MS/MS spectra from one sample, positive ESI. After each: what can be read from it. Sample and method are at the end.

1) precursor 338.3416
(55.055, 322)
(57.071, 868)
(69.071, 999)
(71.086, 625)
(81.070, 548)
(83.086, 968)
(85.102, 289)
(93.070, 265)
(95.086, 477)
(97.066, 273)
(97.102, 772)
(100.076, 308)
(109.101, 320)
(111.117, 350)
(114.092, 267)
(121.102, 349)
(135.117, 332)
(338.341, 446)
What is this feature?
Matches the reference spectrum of FA 22:1 amide: C22H43NO, ion [M+H]+. Eluted at 11.1 min.
Peaks:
  338.341 C22H44NO+ (precursor)
  135.117 C10H15+
  121.102 C9H13+
  114.092 C6H12NO+
  111.117 C8H15+
  109.101 C8H13+
  100.076 C5H10NO+
  97.102 C7H13+
  97.066 C6H9O+
  95.086 C7H11+
  93.070 C7H9+
  85.102 C6H13+
  83.086 C6H11+
  81.070 C6H9+
  71.086 C5H11+
  69.071 C5H9+
  57.071 C4H9+
  55.055 C4H7+

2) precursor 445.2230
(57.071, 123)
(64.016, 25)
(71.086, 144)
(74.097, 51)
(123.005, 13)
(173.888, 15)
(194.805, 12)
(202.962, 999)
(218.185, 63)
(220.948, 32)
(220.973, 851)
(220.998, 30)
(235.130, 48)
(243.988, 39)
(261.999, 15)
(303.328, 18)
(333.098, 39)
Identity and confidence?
Docusate, CCCCC(CC)COC(=O)CC(C(=O)OCC(CC)CCCC)S(=O)(=O)O or a close isomer (C20H38O7S, [M+Na]+). Eluted at 11.1 min.
Peaks:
  220.973 C4H6NaO7S+
  202.962 C4H4NaO6S+
  71.086 C5H11+
  57.071 C4H9+
Chance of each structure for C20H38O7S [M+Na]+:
  Docusate, CCCCC(CC)COC(=O)CC(C(=O)OCC(CC)CCCC)S(=O)(=O)O 45%
  other 55%

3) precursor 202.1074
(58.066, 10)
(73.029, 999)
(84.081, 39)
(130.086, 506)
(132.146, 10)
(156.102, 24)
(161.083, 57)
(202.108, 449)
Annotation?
Composition C9H16NO4+; not identified further. Eluted at 11.2 min.
Peaks:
  202.108 C9H16NO4+ (precursor)
  130.086 C6H12NO2+ loss of C3H4O2
  73.029 C3H5O2+

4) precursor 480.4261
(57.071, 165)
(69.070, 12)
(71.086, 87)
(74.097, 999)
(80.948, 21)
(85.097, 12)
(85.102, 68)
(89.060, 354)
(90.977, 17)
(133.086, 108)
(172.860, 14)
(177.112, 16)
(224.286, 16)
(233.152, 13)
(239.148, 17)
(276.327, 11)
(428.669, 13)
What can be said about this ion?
Composition C26H58NO6+; not identified further. Eluted at 11.4 min.
Peaks:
  85.102 C6H13+
  71.086 C5H11+
  57.071 C4H9+

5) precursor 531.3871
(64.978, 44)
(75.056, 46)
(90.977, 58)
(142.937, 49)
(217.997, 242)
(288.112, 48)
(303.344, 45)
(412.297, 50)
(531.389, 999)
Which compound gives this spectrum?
Unknown. Eluted at 11.8 min.

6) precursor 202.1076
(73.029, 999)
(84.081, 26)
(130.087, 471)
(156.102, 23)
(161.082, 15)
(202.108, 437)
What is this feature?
Composition C9H16NO4+; not identified further. Likely class: Carboxylic acids and derivatives. Eluted at 11.9 min.
Peaks:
  202.108 C9H16NO4+ (precursor)
  130.087 C6H12NO2+ loss of C3H4O2
  73.029 C3H5O2+

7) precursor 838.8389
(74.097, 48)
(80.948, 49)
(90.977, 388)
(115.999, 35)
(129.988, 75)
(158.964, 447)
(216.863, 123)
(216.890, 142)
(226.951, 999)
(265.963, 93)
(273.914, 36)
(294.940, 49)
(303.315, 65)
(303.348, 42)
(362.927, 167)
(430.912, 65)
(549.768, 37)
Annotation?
No confident match or formula. Eluted at 13.2 min.

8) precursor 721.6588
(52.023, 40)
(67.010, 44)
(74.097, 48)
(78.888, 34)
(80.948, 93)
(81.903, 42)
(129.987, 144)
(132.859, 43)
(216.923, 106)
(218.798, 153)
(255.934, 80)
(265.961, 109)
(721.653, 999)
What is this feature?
No confident match or formula. Eluted at 13.5 min.

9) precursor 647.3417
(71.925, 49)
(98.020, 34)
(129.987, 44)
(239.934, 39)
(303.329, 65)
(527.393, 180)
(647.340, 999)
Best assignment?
Unassigned. Eluted at 13.5 min.

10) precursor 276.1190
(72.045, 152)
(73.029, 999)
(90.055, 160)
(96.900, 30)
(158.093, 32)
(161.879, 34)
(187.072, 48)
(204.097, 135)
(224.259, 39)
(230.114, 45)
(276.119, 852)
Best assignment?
Composition C10H18N3O6+; not identified further. Eluted at 13.8 min.
Peaks:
  276.119 C10H18N3O6+ (precursor)
  230.114 C9H16N3O4+ loss of CH2O2
  187.072 C7H11N2O4+ loss of C3H7NO2
  90.055 C3H8NO2+
  73.029 C3H5O2+
  72.045 C3H6NO+

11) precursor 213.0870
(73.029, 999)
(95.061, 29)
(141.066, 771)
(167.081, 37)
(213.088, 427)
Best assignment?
Composition C9H13N2O4+; not identified further. Eluted at 13.9 min.
Peaks:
  213.088 C9H13N2O4+ (precursor)
  141.066 C6H9N2O2+ loss of C3H4O2
  73.029 C3H5O2+

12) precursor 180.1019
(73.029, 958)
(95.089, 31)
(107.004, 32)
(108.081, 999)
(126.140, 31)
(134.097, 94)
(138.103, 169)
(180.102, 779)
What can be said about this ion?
Composition C10H14NO2+; not identified further. Eluted at 13.9 min.
Peaks:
  180.102 C10H14NO2+ (precursor)
  134.097 C9H12N+ loss of CH2O2
  108.081 C7H10N+ loss of C3H4O2
  73.029 C3H5O2+
Chance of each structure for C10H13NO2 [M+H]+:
  3-hydroxy-N-(4-methylphenyl)propanamide, Cc1ccc(NC(=O)CCO)cc1 7%
  5-(3-hydroxypropionyl)-2,3-dihydro-1H-pyrrolizine, O=C(CCO)c1ccc2n1CCC2 3%
  other 90%

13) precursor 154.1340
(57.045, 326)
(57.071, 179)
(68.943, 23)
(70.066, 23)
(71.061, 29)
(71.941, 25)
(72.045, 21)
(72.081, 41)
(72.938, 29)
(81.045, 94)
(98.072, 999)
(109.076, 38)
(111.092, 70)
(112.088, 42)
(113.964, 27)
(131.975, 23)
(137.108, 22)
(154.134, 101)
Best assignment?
Likely formula C8H15N3 ([M+H]+, ion C8H16N3+). Eluted at 14.1 min.
Peaks:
  154.134 C8H16N3+ (precursor)
  112.088 C5H10N3+ loss of C3H6
  111.092 C6H11N2+ loss of C2H5N
  98.072 C4H8N3+ loss of C4H8
  81.045 C4H5N2+ loss of C4H11N
  72.081 C4H10N+ loss of C4H6N2
  57.071 C4H9+ loss of C4H7N3
  57.045 C2H5N2+ loss of C6H11N

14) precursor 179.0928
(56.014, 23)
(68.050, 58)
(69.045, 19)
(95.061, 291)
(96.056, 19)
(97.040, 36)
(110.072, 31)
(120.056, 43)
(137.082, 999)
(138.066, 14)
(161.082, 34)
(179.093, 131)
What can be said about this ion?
Composition C8H11N4O+; not identified further. Eluted at 14.1 min.
Peaks:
  179.093 C8H11N4O+ (precursor)
  137.082 C6H9N4+ loss of C2H2O
  120.056 C6H6N3+ loss of C2H5NO
  95.061 C5H7N2+ loss of C3H4N2O
  68.050 C4H6N+

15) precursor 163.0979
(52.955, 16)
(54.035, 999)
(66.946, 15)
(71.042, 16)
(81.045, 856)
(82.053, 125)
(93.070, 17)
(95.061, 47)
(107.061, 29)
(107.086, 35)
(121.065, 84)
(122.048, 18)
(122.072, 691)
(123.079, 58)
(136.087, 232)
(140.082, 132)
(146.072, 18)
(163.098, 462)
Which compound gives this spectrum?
Composition C8H11N4+; not identified further. Eluted at 14.1 min.
Peaks:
  163.098 C8H11N4+ (precursor)
  136.087 C7H10N3+ loss of HCN
  122.072 C6H8N3+ loss of C2H3N
  95.061 C5H7N2+ loss of C3H4N2
  81.045 C4H5N2+ loss of C4H6N2
  54.035 C3H4N+

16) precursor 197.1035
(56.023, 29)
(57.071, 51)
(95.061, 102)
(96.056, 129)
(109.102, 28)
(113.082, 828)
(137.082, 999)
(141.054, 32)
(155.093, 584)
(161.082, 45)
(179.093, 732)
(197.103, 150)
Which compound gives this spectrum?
Likely formula C8H12N4O2 ([M+H]+, ion C8H13N4O2+). Eluted at 14.1 min.
Peaks:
  197.103 C8H13N4O2+ (precursor)
  179.093 C8H11N4O+ loss of H2O
  161.082 C8H9N4+ loss of 2 H2O
  155.093 C6H11N4O+ loss of C2H2O
  137.082 C6H9N4+ loss of C2H4O2
  113.082 C4H9N4+ loss of C4H4O2
  96.056 C4H6N3+
  95.061 C5H7N2+
  57.071 C4H9+

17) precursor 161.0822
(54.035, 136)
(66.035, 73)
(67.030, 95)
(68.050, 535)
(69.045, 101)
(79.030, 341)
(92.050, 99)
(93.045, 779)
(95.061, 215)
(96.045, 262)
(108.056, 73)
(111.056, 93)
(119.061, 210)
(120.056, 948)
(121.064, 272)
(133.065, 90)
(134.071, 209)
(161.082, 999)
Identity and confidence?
Composition C8H9N4+; not identified further. Eluted at 14.2 min.
Peaks:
  161.082 C8H9N4+ (precursor)
  134.071 C7H8N3+ loss of HCN
  121.064 C6H7N3+•
  120.056 C6H6N3+ loss of C2H3N
  119.061 C7H7N2+ loss of CH2N2
  108.056 C5H6N3+ loss of C3H3N
  95.061 C5H7N2+ loss of C3H2N2
  93.045 C5H5N2+ loss of C3H4N2
  92.050 C6H6N+ loss of C2H3N3
  79.030 C4H3N2+ loss of C4H6N2
  69.045 C3H5N2+ loss of C5H4N2
  68.050 C4H6N+ loss of C4H3N3
  67.030 C3H3N2+ loss of C5H6N2
  66.035 C4H4N+ loss of C4H5N3
  54.035 C3H4N+

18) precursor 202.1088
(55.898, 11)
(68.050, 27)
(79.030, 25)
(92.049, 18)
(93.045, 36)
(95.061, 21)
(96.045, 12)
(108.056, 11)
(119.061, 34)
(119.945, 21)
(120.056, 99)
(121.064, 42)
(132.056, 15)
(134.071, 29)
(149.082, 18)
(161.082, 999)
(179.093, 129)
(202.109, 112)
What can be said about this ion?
Composition C10H12N5+; not identified further. Eluted at 14.3 min.
Peaks:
  202.109 C10H12N5+ (precursor)
  161.082 C8H9N4+ loss of C2H3N
  120.056 C6H6N3+ loss of C4H6N2

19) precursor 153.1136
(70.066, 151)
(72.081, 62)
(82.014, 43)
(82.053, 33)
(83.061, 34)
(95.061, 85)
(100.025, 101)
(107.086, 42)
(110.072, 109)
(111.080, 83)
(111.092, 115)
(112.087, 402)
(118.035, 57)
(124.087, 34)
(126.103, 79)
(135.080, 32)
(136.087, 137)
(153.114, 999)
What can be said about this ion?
Composition C7H13N4+; not identified further. Eluted at 14.3 min.
Peaks:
  153.114 C7H13N4+ (precursor)
  136.087 C7H10N3+ loss of NH3
  126.103 C6H12N3+ loss of HCN
  124.087 C6H10N3+ loss of CH3N
  112.087 C5H10N3+ loss of C2H3N
  111.092 C6H11N2+ loss of CH2N2
  110.072 C5H8N3+ loss of C2H5N
  95.061 C5H7N2+ loss of C2H6N2
  83.061 C4H7N2+ loss of C3H6N2
  72.081 C4H10N+ loss of C3H3N3
  70.066 C4H8N+ loss of C3H5N3

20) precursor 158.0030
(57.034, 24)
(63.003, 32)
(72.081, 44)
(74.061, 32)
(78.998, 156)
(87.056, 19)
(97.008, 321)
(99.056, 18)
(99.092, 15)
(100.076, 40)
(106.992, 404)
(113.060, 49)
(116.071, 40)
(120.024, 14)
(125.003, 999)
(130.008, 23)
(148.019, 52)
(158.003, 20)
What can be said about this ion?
Unknown. Eluted at 14.5 min.

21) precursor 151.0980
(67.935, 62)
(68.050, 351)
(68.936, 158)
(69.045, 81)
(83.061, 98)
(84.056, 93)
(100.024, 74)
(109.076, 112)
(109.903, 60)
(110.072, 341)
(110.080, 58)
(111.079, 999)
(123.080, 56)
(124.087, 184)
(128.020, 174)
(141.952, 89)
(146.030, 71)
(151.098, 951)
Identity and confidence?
Composition C7H11N4+; not identified further. Eluted at 14.6 min.
Peaks:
  151.098 C7H11N4+ (precursor)
  124.087 C6H10N3+ loss of HCN
  110.072 C5H8N3+ loss of C2H3N
  109.076 C6H9N2+ loss of CH2N2
  84.056 C3H6N3+ loss of C4H5N
  83.061 C4H7N2+ loss of C3H4N2
  69.045 C3H5N2+ loss of C4H6N2
  68.050 C4H6N+ loss of C3H5N3

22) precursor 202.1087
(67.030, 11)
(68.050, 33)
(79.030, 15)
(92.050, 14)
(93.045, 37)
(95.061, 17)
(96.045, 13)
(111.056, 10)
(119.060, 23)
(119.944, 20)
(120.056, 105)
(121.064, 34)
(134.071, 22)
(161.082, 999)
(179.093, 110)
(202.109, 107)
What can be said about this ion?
Composition C10H12N5+; not identified further. Eluted at 14.7 min.
Peaks:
  202.109 C10H12N5+ (precursor)
  161.082 C8H9N4+ loss of C2H3N
  120.056 C6H6N3+ loss of C4H6N2

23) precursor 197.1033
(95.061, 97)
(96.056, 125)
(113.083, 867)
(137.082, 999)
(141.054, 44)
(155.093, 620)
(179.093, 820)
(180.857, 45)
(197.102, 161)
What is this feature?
Likely formula C8H12N4O2 ([M+H]+, ion C8H13N4O2+). Eluted at 14.7 min.
Peaks:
  197.102 C8H13N4O2+ (precursor)
  179.093 C8H11N4O+ loss of H2O
  155.093 C6H11N4O+ loss of C2H2O
  137.082 C6H9N4+ loss of C2H4O2
  113.083 C4H9N4+ loss of C4H4O2
  96.056 C4H6N3+
  95.061 C5H7N2+

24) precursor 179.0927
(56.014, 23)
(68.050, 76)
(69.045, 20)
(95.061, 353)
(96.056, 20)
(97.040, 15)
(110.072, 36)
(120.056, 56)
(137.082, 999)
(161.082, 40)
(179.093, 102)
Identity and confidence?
Composition C8H11N4O+; not identified further. Eluted at 14.7 min.
Peaks:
  179.093 C8H11N4O+ (precursor)
  161.082 C8H9N4+ loss of H2O
  137.082 C6H9N4+ loss of C2H2O
  120.056 C6H6N3+ loss of C2H5NO
  95.061 C5H7N2+ loss of C3H4N2O
  68.050 C4H6N+

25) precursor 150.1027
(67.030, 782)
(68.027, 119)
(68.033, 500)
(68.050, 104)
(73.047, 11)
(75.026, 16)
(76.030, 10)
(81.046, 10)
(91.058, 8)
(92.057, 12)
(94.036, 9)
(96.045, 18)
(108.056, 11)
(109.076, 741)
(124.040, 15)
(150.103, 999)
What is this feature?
Composition C8H12N3+; not identified further. Eluted at 14.9 min.
Peaks:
  150.103 C8H12N3+ (precursor)
  109.076 C6H9N2+ loss of C2H3N
  68.050 C4H6N+ loss of C4H6N2
  67.030 C3H3N2+ loss of C5H9N

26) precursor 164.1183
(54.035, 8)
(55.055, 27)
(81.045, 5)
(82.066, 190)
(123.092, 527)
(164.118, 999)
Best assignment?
Composition C9H14N3+; not identified further. Eluted at 15.0 min.
Peaks:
  164.118 C9H14N3+ (precursor)
  123.092 C7H11N2+ loss of C2H3N
  82.066 C5H8N+ loss of C4H6N2
  55.055 C4H7+

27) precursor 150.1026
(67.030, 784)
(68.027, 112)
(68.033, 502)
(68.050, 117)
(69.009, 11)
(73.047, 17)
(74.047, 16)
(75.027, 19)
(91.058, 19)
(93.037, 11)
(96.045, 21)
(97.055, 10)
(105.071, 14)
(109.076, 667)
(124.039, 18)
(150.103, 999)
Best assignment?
Composition C8H12N3+; not identified further. Eluted at 15.3 min.
Peaks:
  150.103 C8H12N3+ (precursor)
  109.076 C6H9N2+ loss of C2H3N
  68.050 C4H6N+ loss of C4H6N2
  67.030 C3H3N2+ loss of C5H9N

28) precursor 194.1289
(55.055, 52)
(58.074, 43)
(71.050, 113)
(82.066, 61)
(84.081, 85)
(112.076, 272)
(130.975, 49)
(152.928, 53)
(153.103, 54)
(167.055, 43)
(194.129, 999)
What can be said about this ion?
Composition C10H16N3O+; not identified further. Eluted at 15.7 min.
Peaks:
  194.129 C10H16N3O+ (precursor)
  153.103 C8H13N2O+ loss of C2H3N
  112.076 C6H10NO+ loss of C4H6N2
  84.081 C5H10N+
  82.066 C5H8N+
  71.050 C4H7O+
  55.055 C4H7+

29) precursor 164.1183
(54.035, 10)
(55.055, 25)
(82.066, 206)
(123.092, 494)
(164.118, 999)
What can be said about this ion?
Composition C9H14N3+; not identified further. Eluted at 15.9 min.
Peaks:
  164.118 C9H14N3+ (precursor)
  123.092 C7H11N2+ loss of C2H3N
  82.066 C5H8N+ loss of C4H6N2
  55.055 C4H7+

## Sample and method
Mass spectrometer: Q Exactive HF
Study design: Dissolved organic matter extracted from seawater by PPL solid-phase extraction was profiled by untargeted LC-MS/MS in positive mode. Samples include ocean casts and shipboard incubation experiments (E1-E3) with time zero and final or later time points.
Run type: blank
Method: LC-MS/MS positive mode, Q Exactive HF
Title: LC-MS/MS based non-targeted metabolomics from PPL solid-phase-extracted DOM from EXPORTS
Keywords: DOM, LC-MS/MS
Repository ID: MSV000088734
